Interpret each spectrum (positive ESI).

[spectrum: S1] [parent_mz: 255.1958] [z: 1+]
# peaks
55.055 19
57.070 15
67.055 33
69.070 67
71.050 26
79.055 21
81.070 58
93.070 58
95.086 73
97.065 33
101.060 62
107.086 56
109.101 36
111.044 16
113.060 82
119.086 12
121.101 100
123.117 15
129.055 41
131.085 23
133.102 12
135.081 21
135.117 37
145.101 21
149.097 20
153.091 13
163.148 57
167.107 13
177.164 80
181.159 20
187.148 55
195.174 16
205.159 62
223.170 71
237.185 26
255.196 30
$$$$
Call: The ion is C15H27O3+. RT 587 s.
Assigned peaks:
55.055 C4H7+
57.070 C4H9+
67.055 C5H7+
69.070 C5H9+
71.050 C4H7O+
79.055 C6H7+
81.070 C6H9+
93.070 C7H9+
95.086 C7H11+
97.065 C6H9O+
101.060 C5H9O2+
107.086 C8H11+
109.101 C8H13+
111.044 C6H7O2+
113.060 C6H9O2+
119.086 C9H11+
121.101 C9H13+
123.117 C9H15+
129.055 C6H9O3+
131.085 C10H11+
133.102 C10H13+
135.081 C9H11O+
135.117 C10H15+
153.091 C9H13O2+
163.148 C12H19+ loss of C3H8O3
167.107 C10H15O2+ loss of C5H12O
177.164 C13H21+ loss of C2H6O3
181.159 C12H21O+ loss of C3H6O2
187.148 C14H19+ loss of CH8O3
195.174 C13H23O+ loss of C2H4O2
205.159 C14H21O+ loss of CH6O2
223.170 C14H23O2+ loss of CH4O
237.185 C15H25O2+ loss of H2O
255.196 C15H27O3+ precursor

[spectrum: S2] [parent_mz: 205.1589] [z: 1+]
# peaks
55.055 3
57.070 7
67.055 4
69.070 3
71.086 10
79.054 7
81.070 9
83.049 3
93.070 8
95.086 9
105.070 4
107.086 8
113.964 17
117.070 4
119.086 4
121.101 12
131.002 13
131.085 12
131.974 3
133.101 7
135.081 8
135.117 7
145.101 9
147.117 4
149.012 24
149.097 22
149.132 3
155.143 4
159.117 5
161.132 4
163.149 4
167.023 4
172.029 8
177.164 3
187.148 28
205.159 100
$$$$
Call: The ion is C14H21O+. Possibly an in-source product of S1. RT 588 s.
Assigned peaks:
55.055 C4H7+
57.070 C4H9+
67.055 C5H7+
69.070 C5H9+
71.086 C5H11+
79.054 C6H7+
81.070 C6H9+
83.049 C5H7O+
93.070 C7H9+
95.086 C7H11+
105.070 C8H9+
107.086 C8H11+ loss of C6H10O
117.070 C9H9+ loss of C5H12O
119.086 C9H11+ loss of C5H10O
121.101 C9H13+ loss of C5H8O
131.085 C10H11+ loss of C4H10O
133.101 C10H13+ loss of C4H8O
135.081 C9H11O+ loss of C5H10
135.117 C10H15+ loss of C4H6O
145.101 C11H13+ loss of C3H8O
147.117 C11H15+ loss of C3H6O
149.097 C10H13O+ loss of C4H8
149.132 C11H17+ loss of C3H4O
155.143 C10H19O+ loss of C4H2
159.117 C12H15+ loss of C2H6O
161.132 C12H17+ loss of C2H4O
163.149 C12H19+ loss of C2H2O
177.164 C13H21+ loss of CO
187.148 C14H19+ loss of H2O
205.159 C14H21O+ precursor

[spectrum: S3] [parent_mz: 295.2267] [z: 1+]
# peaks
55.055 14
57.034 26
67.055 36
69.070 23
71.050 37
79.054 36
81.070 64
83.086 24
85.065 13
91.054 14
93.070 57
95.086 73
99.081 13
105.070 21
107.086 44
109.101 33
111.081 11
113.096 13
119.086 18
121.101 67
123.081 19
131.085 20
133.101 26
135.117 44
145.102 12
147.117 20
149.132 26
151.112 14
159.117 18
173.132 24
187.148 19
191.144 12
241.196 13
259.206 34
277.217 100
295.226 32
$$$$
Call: The ion is C18H31O3+. RT 590 s.
Assigned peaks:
55.055 C4H7+
57.034 C3H5O+
67.055 C5H7+
69.070 C5H9+
71.050 C4H7O+
79.054 C6H7+
81.070 C6H9+
83.086 C6H11+
85.065 C5H9O+
91.054 C7H7+
93.070 C7H9+
95.086 C7H11+
99.081 C6H11O+
105.070 C8H9+
107.086 C8H11+
109.101 C8H13+
111.081 C7H11O+
113.096 C7H13O+
119.086 C9H11+
121.101 C9H13+
123.081 C8H11O+
131.085 C10H11+
133.101 C10H13+
135.117 C10H15+
145.102 C11H13+
147.117 C11H15+
149.132 C11H17+
151.112 C10H15O+
159.117 C12H15+
191.144 C13H19O+
241.196 C18H25+ loss of 3 H2O
259.206 C18H27O+ loss of 2 H2O
277.217 C18H29O2+ loss of H2O
295.226 C18H31O3+ precursor

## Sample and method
Mass spectrometer: Q Exactive
Sample metadata: extract: methanol-water 1:1; material: Cheese; method: reverse phase C18, positive ESI, Q Exactive
Study: Burger ingredients common human diet
